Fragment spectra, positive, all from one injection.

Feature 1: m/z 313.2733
53.0025 326 "C3HO+",
55.0545 504 "C4H7+",
57.0338 2578 "C3H5O+",
57.0702 6240 "C4H9+",
58.0736 234,
67.0543 972 "C5H7+",
69.0699 432 "C5H9+",
69.0882 193,
71.0856 2629 "C5H11+",
81.0698 866 "C6H9+",
83.0854 291 "C6H11+",
85.1011 948 "C6H13+",
95.0854 1198 "C7H11+",
109.1008 309 "C8H13+",
239.2390 227,
271.2803 258,
313.2736 10000 "C19H37O3+ (precursor)"
Call: The ion is C19H37O3+. Likely class: Glycerolipids. (p = 1.00). RT 922 s.

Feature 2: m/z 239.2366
53.0026 619,
55.0545 1448 "C4H7+",
57.0701 10000 "C4H9+",
67.0545 1390 "C5H7+",
69.0700 1034 "C5H9+",
71.0856 2839 "C5H11+",
81.0700 2367 "C6H9+",
83.0853 1179 "C6H11+",
85.1013 3145 "C6H13+",
89.0079 587,
95.0856 3911 "C7H11+",
109.1016 934 "C8H13+",
198.1853 1079
Call: The ion is C16H31O+. Likely class: Fatty Acyls. (p = 1.00). RT 924 s.

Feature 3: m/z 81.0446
53.0026 649,
53.0390 163,
53.9978 1004,
54.0342 10000 "C3H4N+ loss of HCN",
55.0182 106,
55.0375 138,
56.9651 1373,
81.0447 2815 "C4H5N2+ (precursor)"
Call: The ion is C4H5N2+. Possibly formed in the source. (p = 0.98). RT 924 s.

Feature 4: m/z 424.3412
55.0546 951 "C4H7+",
57.0337 518 "C3H5O+",
57.0702 103,
58.0654 258,
60.0810 2012 "C3H10N+",
67.0544 605 "C5H7+",
69.0700 820 "C5H9+",
79.0543 179,
81.0700 346,
83.0855 518 "C6H11+",
84.0808 259,
85.0284 10000 "C4H5O2+",
86.0317 301,
95.0855 304,
97.1010 260,
109.1010 200,
144.1020 284,
424.3419 4119 "C25H46NO4+ (precursor)"
Call: The ion is C25H46NO4+. Likely class: Fatty Acyls. (p = 1.00). RT 927 s.

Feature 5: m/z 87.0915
56.0497 397 "C3H6N+ loss of CH5N",
60.0448 830,
70.0652 6948 "C4H8N+ loss of NH3",
87.0917 10000 "C4H11N2+ (precursor)"
Call: Likely formula C4H10N2 ([M+H]+, ion C4H11N2+). (p = 0.91). RT 924 s.
Structure candidates for C4H10N2 [M+H]+, most likely first: 2-N-methylprop-2-ene-1,2-diamine, C=C(CN)NC: 22%; 2-methylcyclopropane-1,1-diamine, CC1CC1(N)N: 9%; cyclopropylmethanediamine, NC(N)C1CC1: 5%; something else: 64%

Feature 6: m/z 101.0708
55.0545 1382,
56.0498 729 "C3H6N+ loss of CH3NO",
56.9651 6812,
58.0290 327,
58.0654 2185 "C3H8N+ loss of HNCO",
59.0606 10000 "C2H7N2+ loss of C2H2O",
60.0447 9380 "C2H6NO+ loss of C2H3N",
74.0601 1854 "C3H8NO+ loss of HCN"
Call: The ion is C4H9N2O+. (p = 0.95). RT 922 s.

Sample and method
Organism or sample type: Homo sapiens
Mass spectrometer: Q Exactive
Sample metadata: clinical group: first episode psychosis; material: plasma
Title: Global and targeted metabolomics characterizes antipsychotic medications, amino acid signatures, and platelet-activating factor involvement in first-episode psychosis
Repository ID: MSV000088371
